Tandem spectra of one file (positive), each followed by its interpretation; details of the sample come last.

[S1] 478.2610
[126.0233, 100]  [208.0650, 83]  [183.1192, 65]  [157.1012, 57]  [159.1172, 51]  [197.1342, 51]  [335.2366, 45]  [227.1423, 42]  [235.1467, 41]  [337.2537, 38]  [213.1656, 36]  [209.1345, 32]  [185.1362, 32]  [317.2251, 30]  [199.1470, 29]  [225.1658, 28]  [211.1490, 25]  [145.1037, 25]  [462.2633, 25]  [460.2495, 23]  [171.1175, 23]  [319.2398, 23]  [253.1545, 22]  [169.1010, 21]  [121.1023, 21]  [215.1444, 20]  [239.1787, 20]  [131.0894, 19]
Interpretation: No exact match. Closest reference: (((3a,7a,14a)-3,7,14-trihydroxy-24-oxocholan-24-yl)amino)ethanesulfonic acid, CC(CCC(=O)NCCS(=O)(=O)O)C1CCC2(O)C3C(O)CC4CC(O)CCC4(C)C3CCC12C ([M+H-2H2O]+ 480.2778), shifted by -2.0157 (-H2). Ion formula C26H40NO5S+. The link is tentative. Observed at 216 s.
Annotated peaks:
460.2495 C26H38NO4S+ (H2O lost)
335.2366 C24H31O+
319.2398 C24H31+
317.2251 C24H29+
239.1787 C18H23+
235.1467 C18H19+
227.1423 C16H19O+
211.1490 C16H19+
208.0650 C7H14NO4S+
199.1470 C15H19+
185.1362 C11H21S+
171.1175 C13H15+
169.1010 C13H13+
159.1172 C12H15+
157.1012 C12H13+
145.1037 C8H17S+
131.0894 C7H15S+
126.0233 C2H8NO3S+
121.1023 C9H13+

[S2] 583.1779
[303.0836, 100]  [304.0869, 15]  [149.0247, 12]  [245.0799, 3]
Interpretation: Composition C28H32NaO12+; not identified further. Likely class: Benzene and substituted derivatives. (p = 0.93). Observed at 284 s.
Annotated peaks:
149.0247 C8H5O3+

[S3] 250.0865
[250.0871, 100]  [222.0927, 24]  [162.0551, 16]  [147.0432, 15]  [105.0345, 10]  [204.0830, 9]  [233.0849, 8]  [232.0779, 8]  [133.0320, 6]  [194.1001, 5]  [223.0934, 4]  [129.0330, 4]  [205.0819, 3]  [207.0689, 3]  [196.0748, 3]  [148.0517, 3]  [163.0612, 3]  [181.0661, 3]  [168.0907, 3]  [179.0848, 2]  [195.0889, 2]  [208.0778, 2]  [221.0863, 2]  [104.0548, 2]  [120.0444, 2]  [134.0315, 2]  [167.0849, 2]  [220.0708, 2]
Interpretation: Ion C16H12NO2+, likely [M+H]+ of C16H11NO2; structure open. (p = 0.92). Observed at 309 s.
Possible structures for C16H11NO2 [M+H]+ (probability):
2-Anilino-1,4-naphthoquinone, O=C1C=C(Nc2ccccc2)C(=O)c2ccccc21 (26%)
not listed (74%)
Annotated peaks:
250.0871 precursor
232.0779 C16H10NO+ (H2O lost)
222.0927 C15H12NO+ (CO lost)
208.0778 C14H10NO+ (C2H2O lost)
204.0830 C15H10N+ (CH2O2 lost)
196.0748 C13H10NO+ (C3H2O lost)
181.0661 C13H9O+ (C3H3NO lost)
179.0848 C14H11+ (C2HNO2 lost)
167.0849 C13H11+ (C3HNO2 lost)
162.0551 C9H8NO2+ (C7H4 lost)
147.0432 C9H7O2+
129.0330 C9H5O+
120.0444 C7H6NO+
105.0345 C7H5O+

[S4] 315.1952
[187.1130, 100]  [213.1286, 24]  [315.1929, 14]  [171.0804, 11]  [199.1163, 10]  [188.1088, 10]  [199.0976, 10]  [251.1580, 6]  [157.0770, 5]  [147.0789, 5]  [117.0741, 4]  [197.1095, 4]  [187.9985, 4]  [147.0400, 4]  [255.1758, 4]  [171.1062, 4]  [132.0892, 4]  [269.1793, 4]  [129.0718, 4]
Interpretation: Composition C18H28NaO3+; not identified further. Another ion of the same compound would help confirm this. (p = 0.94). Observed at 348 s.
Annotated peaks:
315.1929 precursor
255.1758 C18H23O+ (H5NaO2 lost)
213.1286 C15H17O+
187.1130 C13H15O+
147.0789 C8H12NaO+

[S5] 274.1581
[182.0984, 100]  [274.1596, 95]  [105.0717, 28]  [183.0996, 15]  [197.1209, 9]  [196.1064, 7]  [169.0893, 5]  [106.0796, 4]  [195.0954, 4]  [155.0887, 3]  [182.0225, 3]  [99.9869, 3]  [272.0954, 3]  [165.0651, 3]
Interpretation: Ion C20H20N+, likely [M+H]+ of C20H19N; structure open. Likely class: Benzene and substituted derivatives. (p = 0.97). Observed at 399 s.
Annotated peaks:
274.1596 precursor
182.0984 C13H12N+ (C7H8 lost)
105.0717 C8H9+

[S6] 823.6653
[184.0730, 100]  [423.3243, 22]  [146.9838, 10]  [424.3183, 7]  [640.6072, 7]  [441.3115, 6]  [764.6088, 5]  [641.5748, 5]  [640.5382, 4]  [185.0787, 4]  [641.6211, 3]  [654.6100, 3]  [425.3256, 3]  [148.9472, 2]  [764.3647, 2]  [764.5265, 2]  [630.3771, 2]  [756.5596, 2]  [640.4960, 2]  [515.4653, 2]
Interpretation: Ion C48H92N2O6P+, likely [M+H]+ of C48H91N2O6P; structure open. Likely class: Sphingolipids. (p = 0.99). Observed at 479 s.
Annotated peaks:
640.6072 C43H78NO2+
184.0730 C5H15NO4P+
146.9838 C4H4O4P+

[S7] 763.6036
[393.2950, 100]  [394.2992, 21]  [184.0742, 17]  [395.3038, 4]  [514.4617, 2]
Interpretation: Composition C44H84NaO8+; not identified further. Likely class: Fatty Acyls. (p = 0.99). Observed at 482 s.
Annotated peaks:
393.2950 C22H42NaO4+

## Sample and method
Source given for the study: animalia
Instrument: maXis
Preparation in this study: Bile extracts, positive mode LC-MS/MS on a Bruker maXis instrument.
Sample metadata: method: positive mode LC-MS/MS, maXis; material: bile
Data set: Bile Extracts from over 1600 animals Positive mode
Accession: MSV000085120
